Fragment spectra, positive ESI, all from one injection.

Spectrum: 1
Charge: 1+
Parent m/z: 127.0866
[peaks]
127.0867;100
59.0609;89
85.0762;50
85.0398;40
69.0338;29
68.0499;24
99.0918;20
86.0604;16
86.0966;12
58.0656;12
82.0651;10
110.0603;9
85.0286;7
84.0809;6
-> Ion C6H11N2O+, likely [M+H]+ of C6H10N2O; structure open. Estimated probability 0.92. RT 7.3 min.
Peak formulas, by exact mass: 127.0867 C6H11N2O+ (precursor); 110.0603 C6H8NO+ loss of NH3; 99.0918 C5H11N2+ loss of CO; 86.0604 C4H8NO+ loss of C2H3N; 85.0762 C4H9N2+ loss of C2H2O; 85.0398 C3H5N2O+ loss of C3H6; 84.0809 C5H10N+ loss of HNCO; 82.0651 C5H8N+ loss of CH3NO; 69.0338 C4H5O+ loss of C2H6N2; 68.0499 C4H6N+ loss of C2H5NO; 59.0609 C2H7N2+ loss of C4H4O; 58.0656 C3H8N+ loss of C3H3NO
Candidates for C6H10N2O [M+H]+, with the chance of each: 2,4-dimethyl-4,5-dihydro-1H-pyrimidin-6-one, CC1=NC(C)CC(=O)N1, p=0.45; 2-methyl-1,4,5,6-tetrahydro-1,3-diazepin-7-one, CC1=NCCCC(=O)N1, p=0.06; other, p=0.49

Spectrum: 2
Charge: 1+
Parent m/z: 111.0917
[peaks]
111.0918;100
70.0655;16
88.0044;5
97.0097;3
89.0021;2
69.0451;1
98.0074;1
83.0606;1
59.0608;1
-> The ion is C6H11N2+. Estimated probability 1.00. RT 7.9 min.
Peak formulas, by exact mass: 111.0918 C6H11N2+ (precursor); 83.0606 C4H7N2+ loss of C2H4; 70.0655 C4H8N+ loss of C2H3N; 69.0451 C3H5N2+ loss of C3H6

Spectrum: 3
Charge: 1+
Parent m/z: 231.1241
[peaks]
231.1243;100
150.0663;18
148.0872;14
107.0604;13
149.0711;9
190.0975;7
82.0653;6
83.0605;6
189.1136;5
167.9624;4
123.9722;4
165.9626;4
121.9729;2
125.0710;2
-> The ion is C12H15N4O+. Estimated probability 0.97. RT 7.1 min.
Peak formulas, by exact mass: 231.1243 C12H15N4O+ (precursor); 190.0975 C10H12N3O+ loss of C2H3N; 189.1136 C10H13N4+ loss of C2H2O; 150.0663 C7H8N3O+ loss of C5H7N; 149.0711 C8H9N2O+ loss of C4H6N2; 148.0872 C8H10N3+ loss of C4H5NO; 125.0710 C6H9N2O+; 107.0604 C6H7N2+; 83.0605 C4H7N2+; 82.0653 C5H8N+

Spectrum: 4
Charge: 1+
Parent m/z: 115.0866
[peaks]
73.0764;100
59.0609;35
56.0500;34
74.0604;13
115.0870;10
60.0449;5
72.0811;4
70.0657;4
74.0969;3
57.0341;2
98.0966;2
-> Ion C5H11N2O+, likely [M+H]+ of C5H10N2O; structure open. Estimated probability 0.90. RT 7.4 min.
Peak formulas, by exact mass: 115.0870 C5H11N2O+ (precursor); 74.0604 C3H8NO+ loss of C2H3N; 73.0764 C3H9N2+ loss of C2H2O; 60.0449 C2H6NO+ loss of C3H5N; 59.0609 C2H7N2+ loss of C3H4O; 56.0500 C3H6N+ loss of C2H5NO
Candidates for C5H10N2O [M+H]+, with the chance of each: N-(1-aminopropylidene)acetamide, CCC(N)=NC(C)=O, p=0.11; N-ethanimidoyl-N-methylacetamide, CC(=N)N(C)C(C)=O, p=0.05; other, p=0.84

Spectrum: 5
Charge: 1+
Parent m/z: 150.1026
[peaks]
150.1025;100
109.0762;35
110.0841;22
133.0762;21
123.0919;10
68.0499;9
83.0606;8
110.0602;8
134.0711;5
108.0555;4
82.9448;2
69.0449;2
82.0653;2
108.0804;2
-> The ion is C8H12N3+. Estimated probability 1.00. RT 7.2 min.
Peak formulas, by exact mass: 150.1025 C8H12N3+ (precursor); 134.0711 C7H8N3+ loss of CH4; 133.0762 C8H9N2+ loss of NH3; 123.0919 C7H11N2+ loss of HCN; 109.0762 C6H9N2+ loss of C2H3N; 108.0804 C7H10N+ loss of CH2N2; 108.0555 C5H6N3+ loss of C3H6; 83.0606 C4H7N2+ loss of C4H5N; 82.0653 C5H8N+ loss of C3H4N2; 69.0449 C3H5N2+ loss of C5H7N; 68.0499 C4H6N+ loss of C4H6N2

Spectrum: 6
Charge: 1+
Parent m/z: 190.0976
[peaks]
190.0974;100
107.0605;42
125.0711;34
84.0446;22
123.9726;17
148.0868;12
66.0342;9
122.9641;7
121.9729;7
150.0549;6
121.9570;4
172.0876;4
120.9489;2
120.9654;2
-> Ion C10H12N3O+, likely [M+H]+ of C10H11N3O; structure open. Estimated probability 0.92. RT 7.0 min.
Peak formulas, by exact mass: 190.0974 C10H12N3O+ (precursor); 172.0876 C10H10N3+ loss of H2O; 148.0868 C8H10N3+ loss of C2H2O; 125.0711 C6H9N2O+ loss of C4H3N; 107.0605 C6H7N2+ loss of C4H5NO; 84.0446 C4H6NO+; 66.0342 C4H4N+
Candidates for C10H11N3O [M+H]+, with the chance of each: Cc1cc(C)n2c(=O)cc(C)nc2n1 (in silico), p=0.20; other, p=0.80

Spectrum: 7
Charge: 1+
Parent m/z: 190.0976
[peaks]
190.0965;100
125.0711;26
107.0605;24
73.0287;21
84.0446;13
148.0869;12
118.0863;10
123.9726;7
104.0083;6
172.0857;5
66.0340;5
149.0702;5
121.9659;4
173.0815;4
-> The ion is C10H12N3O+. Estimated probability 0.99. RT 7.1 min.
Peak formulas, by exact mass: 190.0965 C10H12N3O+ (precursor); 149.0702 C8H9N2O+ loss of C2H3N; 148.0869 C8H10N3+ loss of C2H2O; 125.0711 C6H9N2O+ loss of C4H3N; 107.0605 C6H7N2+ loss of C4H5NO; 84.0446 C4H6NO+; 66.0340 C4H4N+
Candidates for C10H11N3O [M+H]+, with the chance of each: Cc1cc(C)n2c(=O)cc(C)nc2n1 (in silico), p=0.12; other, p=0.88

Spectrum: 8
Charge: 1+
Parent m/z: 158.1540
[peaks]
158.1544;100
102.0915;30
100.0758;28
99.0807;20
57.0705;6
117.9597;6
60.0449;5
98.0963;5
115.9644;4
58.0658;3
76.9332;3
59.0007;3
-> Ion C9H20NO+, likely [M+H]+ of C9H19NO; structure open. Estimated probability 0.93. RT 6.9 min.
Peak formulas, by exact mass: 158.1544 C9H20NO+ (precursor); 102.0915 C5H12NO+ loss of C4H8; 100.0758 C5H10NO+ loss of C4H10; 99.0807 C6H11O+ loss of C3H9N; 98.0963 C6H12N+ loss of C3H8O; 60.0449 C2H6NO+ loss of C7H14; 58.0658 C3H8N+; 57.0705 C4H9+
Candidates for C9H19NO [M+H]+, with the chance of each: N,N-dibutylformamide, CCCCN(C=O)CCCC, p=0.08; N-heptylacetamide, CCCCCCCNC(C)=O, p=0.05; 3-methyl-N-propylpentanamide, CCCNC(=O)CC(C)CC, p=0.05; other, p=0.82

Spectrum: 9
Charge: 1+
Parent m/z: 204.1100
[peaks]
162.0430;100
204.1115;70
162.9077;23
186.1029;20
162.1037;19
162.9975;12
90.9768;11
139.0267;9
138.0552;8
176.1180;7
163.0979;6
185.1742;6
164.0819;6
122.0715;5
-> Unknown. RT 7.4 min.

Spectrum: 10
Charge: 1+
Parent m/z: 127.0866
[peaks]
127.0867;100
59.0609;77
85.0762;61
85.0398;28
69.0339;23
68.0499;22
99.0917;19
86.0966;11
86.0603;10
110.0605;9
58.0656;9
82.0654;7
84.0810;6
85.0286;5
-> The ion is C6H11N2O+. Estimated probability 1.00. RT 7.5 min.
Peak formulas, by exact mass: 127.0867 C6H11N2O+ (precursor); 110.0605 C6H8NO+ loss of NH3; 99.0917 C5H11N2+ loss of CO; 86.0603 C4H8NO+ loss of C2H3N; 85.0762 C4H9N2+ loss of C2H2O; 85.0398 C3H5N2O+ loss of C3H6; 84.0810 C5H10N+ loss of HNCO; 82.0654 C5H8N+ loss of CH3NO; 69.0339 C4H5O+ loss of C2H6N2; 68.0499 C4H6N+ loss of C2H5NO; 59.0609 C2H7N2+ loss of C4H4O; 58.0656 C3H8N+ loss of C3H3NO

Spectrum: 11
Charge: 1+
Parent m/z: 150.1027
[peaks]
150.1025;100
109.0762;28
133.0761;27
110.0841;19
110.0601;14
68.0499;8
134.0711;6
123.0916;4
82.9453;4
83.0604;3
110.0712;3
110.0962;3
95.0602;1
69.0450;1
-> The ion is C8H12N3+. Estimated probability 1.00. RT 7.9 min.
Peak formulas, by exact mass: 150.1025 C8H12N3+ (precursor); 134.0711 C7H8N3+ loss of CH4; 133.0761 C8H9N2+ loss of NH3; 123.0916 C7H11N2+ loss of HCN; 110.0962 C7H12N+ loss of CN2; 110.0712 C5H8N3+ loss of C3H4; 109.0762 C6H9N2+ loss of C2H3N; 95.0602 C5H7N2+ loss of C3H5N; 83.0604 C4H7N2+ loss of C4H5N; 69.0450 C3H5N2+ loss of C5H7N; 68.0499 C4H6N+ loss of C4H6N2

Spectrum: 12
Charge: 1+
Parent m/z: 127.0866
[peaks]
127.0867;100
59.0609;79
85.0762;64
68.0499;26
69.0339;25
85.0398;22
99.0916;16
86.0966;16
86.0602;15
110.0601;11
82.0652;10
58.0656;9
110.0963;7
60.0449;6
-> The ion is C6H11N2O+. Estimated probability 1.00. RT 7.6 min.
Peak formulas, by exact mass: 127.0867 C6H11N2O+ (precursor); 110.0601 C6H8NO+ loss of NH3; 99.0916 C5H11N2+ loss of CO; 86.0602 C4H8NO+ loss of C2H3N; 85.0762 C4H9N2+ loss of C2H2O; 85.0398 C3H5N2O+ loss of C3H6; 82.0652 C5H8N+ loss of CH3NO; 69.0339 C4H5O+ loss of C2H6N2; 68.0499 C4H6N+ loss of C2H5NO; 60.0449 C2H6NO+ loss of C4H5N; 59.0609 C2H7N2+ loss of C4H4O; 58.0656 C3H8N+ loss of C3H3NO

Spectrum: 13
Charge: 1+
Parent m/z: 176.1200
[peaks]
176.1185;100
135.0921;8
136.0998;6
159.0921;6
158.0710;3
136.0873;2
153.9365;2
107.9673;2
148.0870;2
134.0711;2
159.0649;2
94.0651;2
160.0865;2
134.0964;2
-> The ion is C10H14N3+. Estimated probability 0.90. RT 7.5 min.
Peak formulas, by exact mass: 176.1185 C10H14N3+ (precursor); 160.0865 C9H10N3+ loss of CH4; 159.0921 C10H11N2+ loss of NH3; 148.0870 C8H10N3+ loss of C2H4; 136.0998 C8H12N2+•; 136.0873 C7H10N3+ loss of C3H4; 135.0921 C8H11N2+ loss of C2H3N; 134.0964 C9H12N+ loss of CH2N2; 134.0711 C7H8N3+ loss of C3H6; 94.0651 C6H8N+ loss of C4H6N2

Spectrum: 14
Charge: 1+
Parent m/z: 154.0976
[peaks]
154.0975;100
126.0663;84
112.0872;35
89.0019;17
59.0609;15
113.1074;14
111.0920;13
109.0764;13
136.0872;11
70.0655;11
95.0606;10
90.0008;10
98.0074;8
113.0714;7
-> Ion C7H12N3O+, likely [M+H]+ of C7H11N3O; structure open. Estimated probability 0.86. RT 7.3 min.
Peak formulas, by exact mass: 154.0975 C7H12N3O+ (precursor); 136.0872 C7H10N3+ loss of H2O; 126.0663 C5H8N3O+ loss of C2H4; 113.0714 C5H9N2O+ loss of C2H3N; 112.0872 C5H10N3+ loss of C2H2O; 111.0920 C6H11N2+ loss of HNCO; 109.0764 C6H9N2+ loss of CH3NO; 95.0606 C5H7N2+ loss of C2H5NO; 70.0655 C4H8N+ loss of C3H4N2O; 59.0609 C2H7N2+ loss of C5H5NO
Candidates for C7H11N3O [M+H]+, with the chance of each: N-Acetylhistamine, CC(=O)NCCc1c[nH]cn1, p=0.34; other, p=0.66

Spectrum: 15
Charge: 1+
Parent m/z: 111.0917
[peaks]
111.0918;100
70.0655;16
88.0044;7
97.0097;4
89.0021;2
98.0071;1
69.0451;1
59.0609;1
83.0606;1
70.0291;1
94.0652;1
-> The ion is C6H11N2+. Estimated probability 1.00. RT 7.7 min.
Peak formulas, by exact mass: 111.0918 C6H11N2+ (precursor); 83.0606 C4H7N2+ loss of C2H4; 70.0655 C4H8N+ loss of C2H3N; 69.0451 C3H5N2+ loss of C3H6; 59.0609 C2H7N2+ loss of C4H4

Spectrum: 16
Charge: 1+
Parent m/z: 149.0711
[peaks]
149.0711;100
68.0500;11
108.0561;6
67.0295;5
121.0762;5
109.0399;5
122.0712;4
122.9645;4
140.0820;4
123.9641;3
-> Ion formula probably C8H9N2O+. Estimated probability 0.86. RT 6.9 min.
Peak formulas, by exact mass: 149.0711 C8H9N2O+ (precursor); 121.0762 C7H9N2+ loss of CO; 109.0399 C5H5N2O+ loss of C3H4; 108.0561 C7H8O+•; 68.0500 C4H6N+ loss of C4H3NO; 67.0295 C3H3N2+ loss of C5H6O

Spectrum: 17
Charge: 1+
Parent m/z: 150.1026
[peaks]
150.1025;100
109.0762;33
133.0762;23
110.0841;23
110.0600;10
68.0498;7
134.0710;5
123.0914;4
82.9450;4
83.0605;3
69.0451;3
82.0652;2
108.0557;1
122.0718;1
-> The ion is C8H12N3+. Estimated probability 1.00. RT 7.4 min.
Peak formulas, by exact mass: 150.1025 C8H12N3+ (precursor); 134.0710 C7H8N3+ loss of CH4; 133.0762 C8H9N2+ loss of NH3; 123.0914 C7H11N2+ loss of HCN; 109.0762 C6H9N2+ loss of C2H3N; 83.0605 C4H7N2+ loss of C4H5N; 82.0652 C5H8N+ loss of C3H4N2; 69.0451 C3H5N2+ loss of C5H7N; 68.0498 C4H6N+ loss of C4H6N2

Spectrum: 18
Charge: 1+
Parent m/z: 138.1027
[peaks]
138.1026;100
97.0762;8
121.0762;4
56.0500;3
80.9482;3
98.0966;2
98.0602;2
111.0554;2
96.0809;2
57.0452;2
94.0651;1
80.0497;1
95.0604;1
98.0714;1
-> Ion formula probably C7H12N3+. Estimated probability 0.80. RT 7.7 min.
Peak formulas, by exact mass: 138.1026 C7H12N3+ (precursor); 121.0762 C7H9N2+ loss of NH3; 98.0966 C6H12N+ loss of CN2; 98.0714 C4H8N3+ loss of C3H4; 97.0762 C5H9N2+ loss of C2H3N; 96.0809 C6H10N+ loss of CH2N2; 95.0604 C5H7N2+ loss of C2H5N; 94.0651 C6H8N+ loss of CH4N2; 80.0497 C5H6N+ loss of C2H6N2; 57.0452 C2H5N2+ loss of C5H7N; 56.0500 C3H6N+ loss of C4H6N2

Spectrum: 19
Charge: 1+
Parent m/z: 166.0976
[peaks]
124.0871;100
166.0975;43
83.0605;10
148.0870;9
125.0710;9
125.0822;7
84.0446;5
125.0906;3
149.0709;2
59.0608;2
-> Ion C8H12N3O+, likely [M+H]+ of C8H11N3O; structure open. Estimated probability 0.89. RT 7.5 min.
Peak formulas, by exact mass: 166.0975 C8H12N3O+ (precursor); 148.0870 C8H10N3+ loss of H2O; 125.0710 C6H9N2O+ loss of C2H3N; 124.0871 C6H10N3+ loss of C2H2O; 84.0446 C4H6NO+ loss of C4H6N2; 83.0605 C4H7N2+ loss of C4H5NO
Candidates for C8H11N3O [M+H]+, with the chance of each: N-(2,5-dimethylpyrimidin-4-yl)acetamide, CC(=O)Nc1nc(C)ncc1C (in silico), p=0.09; CC(=O)Nc1cnc(C)nc1C (in silico), p=0.04; CC(=O)Nc1nc(C)cnc1C (in silico), p=0.04; other, p=0.83

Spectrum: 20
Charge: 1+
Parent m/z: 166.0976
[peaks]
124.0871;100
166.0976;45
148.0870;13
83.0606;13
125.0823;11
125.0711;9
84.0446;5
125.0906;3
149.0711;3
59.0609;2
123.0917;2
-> Ion C8H12N3O+, likely [M+H]+ of C8H11N3O; structure open. Estimated probability 0.89. RT 7.8 min.
Peak formulas, by exact mass: 166.0976 C8H12N3O+ (precursor); 148.0870 C8H10N3+ loss of H2O; 125.0711 C6H9N2O+ loss of C2H3N; 124.0871 C6H10N3+ loss of C2H2O; 84.0446 C4H6NO+ loss of C4H6N2; 83.0606 C4H7N2+ loss of C4H5NO
Candidates for C8H11N3O [M+H]+, with the chance of each: N-(2,5-dimethylpyrimidin-4-yl)acetamide, CC(=O)Nc1nc(C)ncc1C (in silico), p=0.09; CC(=O)Nc1cnc(C)nc1C (in silico), p=0.04; CC(=O)Nc1nc(C)cnc1C (in silico), p=0.04; other, p=0.83

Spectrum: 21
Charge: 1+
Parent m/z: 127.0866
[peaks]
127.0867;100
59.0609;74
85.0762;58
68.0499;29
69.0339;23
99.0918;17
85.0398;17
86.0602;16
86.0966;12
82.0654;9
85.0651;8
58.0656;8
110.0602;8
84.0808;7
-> Ion C6H11N2O+, likely [M+H]+ of C6H10N2O; structure open. Estimated probability 0.91. RT 7.8 min.
Peak formulas, by exact mass: 127.0867 C6H11N2O+ (precursor); 110.0602 C6H8NO+ loss of NH3; 99.0918 C5H11N2+ loss of CO; 86.0602 C4H8NO+ loss of C2H3N; 85.0762 C4H9N2+ loss of C2H2O; 85.0651 C5H9O+ loss of CH2N2; 85.0398 C3H5N2O+ loss of C3H6; 84.0808 C5H10N+ loss of HNCO; 82.0654 C5H8N+ loss of CH3NO; 69.0339 C4H5O+ loss of C2H6N2; 68.0499 C4H6N+ loss of C2H5NO; 59.0609 C2H7N2+ loss of C4H4O; 58.0656 C3H8N+ loss of C3H3NO
Candidates for C6H10N2O [M+H]+, with the chance of each: 2,4-dimethyl-4,5-dihydro-1H-pyrimidin-6-one, CC1=NC(C)CC(=O)N1, p=0.45; 2-methyl-1,4,5,6-tetrahydro-1,3-diazepin-7-one, CC1=NCCCC(=O)N1, p=0.06; other, p=0.49

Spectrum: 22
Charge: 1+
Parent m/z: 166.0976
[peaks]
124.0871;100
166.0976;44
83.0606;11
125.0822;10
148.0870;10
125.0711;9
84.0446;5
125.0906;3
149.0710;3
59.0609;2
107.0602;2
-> Ion C8H12N3O+, likely [M+H]+ of C8H11N3O; structure open. Estimated probability 0.89. RT 7.7 min.
Peak formulas, by exact mass: 166.0976 C8H12N3O+ (precursor); 148.0870 C8H10N3+ loss of H2O; 125.0711 C6H9N2O+ loss of C2H3N; 124.0871 C6H10N3+ loss of C2H2O; 84.0446 C4H6NO+ loss of C4H6N2; 83.0606 C4H7N2+ loss of C4H5NO
Candidates for C8H11N3O [M+H]+, with the chance of each: N-(2,5-dimethylpyrimidin-4-yl)acetamide, CC(=O)Nc1nc(C)ncc1C (in silico), p=0.09; CC(=O)Nc1cnc(C)nc1C (in silico), p=0.04; CC(=O)Nc1nc(C)cnc1C (in silico), p=0.04; other, p=0.83

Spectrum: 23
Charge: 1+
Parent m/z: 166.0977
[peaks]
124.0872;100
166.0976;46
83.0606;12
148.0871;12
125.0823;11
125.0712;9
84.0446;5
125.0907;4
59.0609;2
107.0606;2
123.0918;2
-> The ion is C8H12N3O+. Estimated probability 0.99. RT 8.0 min.
Peak formulas, by exact mass: 166.0976 C8H12N3O+ (precursor); 148.0871 C8H10N3+ loss of H2O; 125.0712 C6H9N2O+ loss of C2H3N; 124.0872 C6H10N3+ loss of C2H2O; 84.0446 C4H6NO+ loss of C4H6N2; 83.0606 C4H7N2+ loss of C4H5NO

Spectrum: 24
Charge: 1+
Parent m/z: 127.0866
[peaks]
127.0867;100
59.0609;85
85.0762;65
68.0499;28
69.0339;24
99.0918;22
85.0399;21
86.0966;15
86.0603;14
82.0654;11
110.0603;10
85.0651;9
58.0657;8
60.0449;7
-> The ion is C6H11N2O+. Estimated probability 1.00. RT 8.0 min.
Peak formulas, by exact mass: 127.0867 C6H11N2O+ (precursor); 110.0603 C6H8NO+ loss of NH3; 99.0918 C5H11N2+ loss of CO; 86.0603 C4H8NO+ loss of C2H3N; 85.0762 C4H9N2+ loss of C2H2O; 85.0651 C5H9O+ loss of CH2N2; 85.0399 C3H5N2O+ loss of C3H6; 82.0654 C5H8N+ loss of CH3NO; 69.0339 C4H5O+ loss of C2H6N2; 68.0499 C4H6N+ loss of C2H5NO; 60.0449 C2H6NO+ loss of C4H5N; 59.0609 C2H7N2+ loss of C4H4O; 58.0657 C3H8N+ loss of C3H3NO

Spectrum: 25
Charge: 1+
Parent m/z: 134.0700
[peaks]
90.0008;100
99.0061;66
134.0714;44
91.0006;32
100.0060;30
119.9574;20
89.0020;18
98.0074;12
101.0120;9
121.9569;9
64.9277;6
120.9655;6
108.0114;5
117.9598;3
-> No confident match or formula. RT 7.1 min.

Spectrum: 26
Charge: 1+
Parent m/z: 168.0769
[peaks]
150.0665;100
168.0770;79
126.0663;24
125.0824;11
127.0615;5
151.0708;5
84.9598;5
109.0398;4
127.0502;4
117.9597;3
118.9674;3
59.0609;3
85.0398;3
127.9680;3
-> Ion C7H10N3O2+, likely [M+H]+ of C7H9N3O2; structure open. Estimated probability 0.96. RT 6.8 min.
Peak formulas, by exact mass: 168.0770 C7H10N3O2+ (precursor); 150.0665 C7H8N3O+ loss of H2O; 126.0663 C5H8N3O+ loss of C2H2O
Candidates for C7H9N3O2 [M+H]+, with the chance of each: N-(6-methoxypyrimidin-4-yl)acetamide, COc1cc(NC(C)=O)ncn1, p=0.06; CC(=O)c1c(N)nc(C)[nH]c1=O (in silico), p=0.04; N-(2-methyl-6-oxo-1H-pyrimidin-4-yl)acetamide, CC(=O)Nc1cc(=O)[nH]c(C)n1 (in silico), p=0.03; other, p=0.87

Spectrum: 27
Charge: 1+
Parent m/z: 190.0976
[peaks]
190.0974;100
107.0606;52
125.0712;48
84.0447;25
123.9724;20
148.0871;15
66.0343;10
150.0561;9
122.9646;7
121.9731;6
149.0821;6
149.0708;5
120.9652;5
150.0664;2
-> Ion C10H12N3O+, likely [M+H]+ of C10H11N3O; structure open. Estimated probability 0.92. RT 6.8 min.
Peak formulas, by exact mass: 190.0974 C10H12N3O+ (precursor); 150.0664 C7H8N3O+ loss of C3H4; 149.0708 C8H9N2O+ loss of C2H3N; 148.0871 C8H10N3+ loss of C2H2O; 125.0712 C6H9N2O+ loss of C4H3N; 107.0606 C6H7N2+ loss of C4H5NO; 84.0447 C4H6NO+; 66.0343 C4H4N+
Candidates for C10H11N3O [M+H]+, with the chance of each: Cc1cc(C)n2c(=O)cc(C)nc2n1 (in silico), p=0.20; other, p=0.80

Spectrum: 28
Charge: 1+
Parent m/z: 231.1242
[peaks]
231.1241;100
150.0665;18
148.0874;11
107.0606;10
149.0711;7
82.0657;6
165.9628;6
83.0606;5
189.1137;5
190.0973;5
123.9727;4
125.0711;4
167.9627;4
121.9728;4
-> Ion C12H15N4O+, likely [M+H]+ of C12H14N4O; structure open. Estimated probability 0.95. RT 6.9 min.
Peak formulas, by exact mass: 231.1241 C12H15N4O+ (precursor); 190.0973 C10H12N3O+ loss of C2H3N; 189.1137 C10H13N4+ loss of C2H2O; 150.0665 C7H8N3O+ loss of C5H7N; 149.0711 C8H9N2O+ loss of C4H6N2; 148.0874 C8H10N3+ loss of C4H5NO; 125.0711 C6H9N2O+; 107.0606 C6H7N2+; 83.0606 C4H7N2+; 82.0657 C5H8N+
Candidates for C12H14N4O [M+H]+, with the chance of each: Cc1cc(-n2c(C)nc(C)cc2=O)nc(C)n1 (in silico), p=0.06; Cc1cc(N2N=C(C3CC3)CC2=O)nc(C)n1, p=0.04; other, p=0.90

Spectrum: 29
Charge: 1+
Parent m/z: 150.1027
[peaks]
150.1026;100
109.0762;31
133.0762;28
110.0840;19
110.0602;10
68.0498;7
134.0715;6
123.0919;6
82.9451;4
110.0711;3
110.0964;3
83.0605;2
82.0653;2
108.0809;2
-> The ion is C8H12N3+. Estimated probability 1.00. RT 7.7 min.
Peak formulas, by exact mass: 150.1026 C8H12N3+ (precursor); 134.0715 C7H8N3+ loss of CH4; 133.0762 C8H9N2+ loss of NH3; 123.0919 C7H11N2+ loss of HCN; 110.0964 C7H12N+ loss of CN2; 110.0711 C5H8N3+ loss of C3H4; 109.0762 C6H9N2+ loss of C2H3N; 108.0809 C7H10N+ loss of CH2N2; 83.0605 C4H7N2+ loss of C4H5N; 82.0653 C5H8N+ loss of C3H4N2; 68.0498 C4H6N+ loss of C4H6N2

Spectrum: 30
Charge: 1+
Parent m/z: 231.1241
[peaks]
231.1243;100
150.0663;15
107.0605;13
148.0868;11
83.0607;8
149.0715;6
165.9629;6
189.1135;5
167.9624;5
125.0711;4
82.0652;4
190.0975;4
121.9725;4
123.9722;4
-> Ion C12H15N4O+, likely [M+H]+ of C12H14N4O; structure open. Estimated probability 0.95. RT 6.7 min.
Peak formulas, by exact mass: 231.1243 C12H15N4O+ (precursor); 190.0975 C10H12N3O+ loss of C2H3N; 189.1135 C10H13N4+ loss of C2H2O; 150.0663 C7H8N3O+ loss of C5H7N; 149.0715 C8H9N2O+ loss of C4H6N2; 148.0868 C8H10N3+ loss of C4H5NO; 125.0711 C6H9N2O+; 107.0605 C6H7N2+; 83.0607 C4H7N2+; 82.0652 C5H8N+
Candidates for C12H14N4O [M+H]+, with the chance of each: Cc1cc(-n2c(C)nc(C)cc2=O)nc(C)n1 (in silico), p=0.06; Cc1cc(N2N=C(C3CC3)CC2=O)nc(C)n1, p=0.04; other, p=0.90

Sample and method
Mass spectrometer: Q Exactive
Sample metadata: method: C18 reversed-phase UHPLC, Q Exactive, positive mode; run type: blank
Dataset: EMP 500 Metabolomics
